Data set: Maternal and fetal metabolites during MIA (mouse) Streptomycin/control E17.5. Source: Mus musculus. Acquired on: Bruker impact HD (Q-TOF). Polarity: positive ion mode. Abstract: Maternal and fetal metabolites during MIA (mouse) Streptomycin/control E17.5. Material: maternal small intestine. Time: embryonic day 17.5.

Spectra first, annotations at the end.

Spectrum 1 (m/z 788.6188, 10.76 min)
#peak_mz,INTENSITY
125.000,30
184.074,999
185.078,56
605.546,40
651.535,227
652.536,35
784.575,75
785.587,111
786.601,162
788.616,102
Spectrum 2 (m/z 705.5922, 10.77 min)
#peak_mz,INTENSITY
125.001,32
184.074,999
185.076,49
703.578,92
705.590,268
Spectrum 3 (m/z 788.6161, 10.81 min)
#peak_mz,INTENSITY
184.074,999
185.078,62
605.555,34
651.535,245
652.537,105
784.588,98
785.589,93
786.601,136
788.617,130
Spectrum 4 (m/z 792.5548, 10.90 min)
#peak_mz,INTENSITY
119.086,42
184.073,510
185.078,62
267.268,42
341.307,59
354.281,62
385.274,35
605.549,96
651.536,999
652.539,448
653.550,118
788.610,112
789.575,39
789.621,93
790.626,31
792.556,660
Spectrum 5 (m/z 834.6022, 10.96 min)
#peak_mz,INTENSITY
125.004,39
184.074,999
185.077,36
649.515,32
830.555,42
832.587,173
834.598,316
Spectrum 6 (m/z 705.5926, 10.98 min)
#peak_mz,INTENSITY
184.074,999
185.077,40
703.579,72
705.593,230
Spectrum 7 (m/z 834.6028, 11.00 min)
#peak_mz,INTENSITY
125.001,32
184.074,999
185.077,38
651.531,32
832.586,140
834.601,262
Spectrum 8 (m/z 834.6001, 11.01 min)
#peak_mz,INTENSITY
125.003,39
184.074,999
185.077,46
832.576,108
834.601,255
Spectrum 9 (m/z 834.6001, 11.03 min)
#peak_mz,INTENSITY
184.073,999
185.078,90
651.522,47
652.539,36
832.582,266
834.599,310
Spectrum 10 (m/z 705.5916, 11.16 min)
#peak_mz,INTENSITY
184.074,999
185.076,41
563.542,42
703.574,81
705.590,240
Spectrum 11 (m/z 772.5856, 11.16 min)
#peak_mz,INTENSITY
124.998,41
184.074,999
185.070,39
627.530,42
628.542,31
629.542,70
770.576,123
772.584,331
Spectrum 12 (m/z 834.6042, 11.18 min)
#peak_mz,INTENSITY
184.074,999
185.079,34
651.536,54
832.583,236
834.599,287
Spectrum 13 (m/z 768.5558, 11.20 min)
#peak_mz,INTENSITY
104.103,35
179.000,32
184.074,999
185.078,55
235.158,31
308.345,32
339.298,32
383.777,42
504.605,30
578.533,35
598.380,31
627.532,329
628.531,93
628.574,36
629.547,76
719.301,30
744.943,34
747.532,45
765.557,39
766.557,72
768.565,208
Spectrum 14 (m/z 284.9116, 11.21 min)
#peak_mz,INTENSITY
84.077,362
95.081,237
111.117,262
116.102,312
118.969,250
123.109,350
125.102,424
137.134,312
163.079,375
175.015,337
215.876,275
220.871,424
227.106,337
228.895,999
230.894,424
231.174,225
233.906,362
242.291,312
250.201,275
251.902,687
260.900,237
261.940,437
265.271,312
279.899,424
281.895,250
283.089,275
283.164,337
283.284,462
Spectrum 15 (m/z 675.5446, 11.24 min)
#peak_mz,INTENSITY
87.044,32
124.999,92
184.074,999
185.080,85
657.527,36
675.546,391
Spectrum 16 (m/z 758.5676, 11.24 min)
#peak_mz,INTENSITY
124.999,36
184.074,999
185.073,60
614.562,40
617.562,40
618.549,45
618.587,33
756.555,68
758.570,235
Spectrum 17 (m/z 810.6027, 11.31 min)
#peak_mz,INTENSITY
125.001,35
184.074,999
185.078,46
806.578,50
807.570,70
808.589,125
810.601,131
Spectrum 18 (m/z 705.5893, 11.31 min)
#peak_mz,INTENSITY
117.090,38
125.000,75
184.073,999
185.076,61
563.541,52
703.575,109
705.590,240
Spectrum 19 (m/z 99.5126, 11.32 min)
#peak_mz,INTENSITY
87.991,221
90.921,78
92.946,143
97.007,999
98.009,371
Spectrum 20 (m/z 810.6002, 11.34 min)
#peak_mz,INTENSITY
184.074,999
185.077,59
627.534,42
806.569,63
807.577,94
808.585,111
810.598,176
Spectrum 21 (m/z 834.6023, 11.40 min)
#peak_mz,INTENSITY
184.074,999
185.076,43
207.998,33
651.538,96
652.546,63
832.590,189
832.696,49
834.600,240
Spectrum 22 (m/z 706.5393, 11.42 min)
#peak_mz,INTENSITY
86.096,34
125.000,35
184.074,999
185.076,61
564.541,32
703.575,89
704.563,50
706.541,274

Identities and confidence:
1 (788.6188): Level 3: PC 36:1 | C44H86NO8P | [M+H]+.
Peak assignments: 184.074: C5H15NO4P+ | 788.616: C44H87NO8P+ precursor
2 (705.5922): Lipid: SM 34:0;O2 (C39H81N2O6P, [M+H]+).
Peak assignments: 184.074: C5H15NO4P+ | 705.590: C39H82N2O6P+ precursor
3 (788.6161): phosphatidylcholine; PC 36:1; C44H86NO8P; [M+H]+.
Peak assignments: 184.074: C5H15NO4P+ | 788.617: C44H87NO8P+ precursor
4 (792.5548): The ion is C45H79NO8P+. Class: Glycerophospholipids.
Peak assignments: 119.086: C9H11+ | 184.073: C5H15NO4P+ | 267.268: C18H35O+ | 341.307: C21H41O3+ | 354.281: C24H36NO+ | 605.549: C39H73O4+ | 651.536: C43H71O4+ | 653.550: C43H73O4+ | 792.556: C45H79NO8P+ precursor
5 (834.6022): [M+H]+ of PC 40:6, C48H84NO8P.
Peak assignments: 184.074: C5H15NO4P+ | 834.598: C48H85NO8P+ precursor
6 (705.5926): sphingomyelin; SM 34:0;O2; C39H81N2O6P; [M+H]+.
Peak assignments: 184.074: C5H15NO4P+ | 705.593: C39H82N2O6P+ precursor
7 (834.6028): [M+H]+ of PC 40:6, C48H84NO8P.
Peak assignments: 184.074: C5H15NO4P+ | 834.601: C48H85NO8P+ precursor
8 (834.6001): [M+H]+ of PC 40:6, C48H84NO8P (rule-based lipid annotation).
Peak assignments: 184.074: C5H15NO4P+ | 834.601: C48H85NO8P+ precursor
9 (834.6001): Level 3: PC 40:6 | C48H84NO8P | [M+H]+.
Peak assignments: 184.073: C5H15NO4P+ | 834.599: C48H85NO8P+ precursor
10 (705.5916): [M+H]+ of SM 34:0;O2, C39H81N2O6P (rule-based lipid annotation).
Peak assignments: 184.074: C5H15NO4P+ | 705.590: C39H82N2O6P+ precursor
11 (772.5856): The ion is C43H83NO8P+. Class: Glycerophospholipids. Confidence 1.00.
Peak assignments: 184.074: C5H15NO4P+ | 772.584: C43H83NO8P+ precursor
12 (834.6042): PC 40:6, C48H84NO8P, [M+H]+; phosphatidylcholine by its class-specific fragments.
Peak assignments: 184.074: C5H15NO4P+ | 834.599: C48H85NO8P+ precursor
13 (768.5558): The ion is C43H79NO8P+. Class: Glycerophospholipids. Confidence 1.00.
Peak assignments: 184.074: C5H15NO4P+ | 628.531: C40H70NO4+
14 (284.9116): Unassigned.
15 (675.5446): Fragments are those of a sphingomyelin. Mass fits SM 32:1;O2, C37H75N2O6P, as [M+H]+.
Peak assignments: 124.999: C2H6O4P+ | 184.074: C5H15NO4P+ | 675.546: C37H76N2O6P+ precursor
16 (758.5676): PC 34:2, C42H80NO8P, [M+H]+; phosphatidylcholine by its class-specific fragments.
Peak assignments: 184.074: C5H15NO4P+ | 617.562: C37H78O4P+ | 618.549: C39H72NO4+ | 758.570: C42H81NO8P+ precursor
17 (810.6027): Lipid: PC 38:4 (C46H84NO8P, [M+H]+).
Peak assignments: 184.074: C5H15NO4P+ | 810.601: C46H85NO8P+ precursor
18 (705.5893): Lipid: SM 34:0;O2 (C39H81N2O6P, [M+H]+). Sum composition; the individual chains are not resolved.
Peak assignments: 125.000: C2H6O4P+ | 184.073: C5H15NO4P+ | 705.590: C39H82N2O6P+ precursor
19 (99.5126): No annotation.
20 (810.6002): Lipid: PC 38:4 (C46H84NO8P, [M+H]+). Only the total of carbons and double bonds is known.
Peak assignments: 184.074: C5H15NO4P+ | 627.534: C41H71O4+ | 810.598: C46H85NO8P+ precursor
21 (834.6023): [M+H]+ of PC 40:6, C48H84NO8P (rule-based lipid annotation).
Peak assignments: 184.074: C5H15NO4P+ | 834.600: C48H85NO8P+ precursor
22 (706.5393): Lipid: PC 30:0 (C38H76NO8P, [M+H]+).
Peak assignments: 184.074: C5H15NO4P+ | 706.541: C38H77NO8P+ precursor
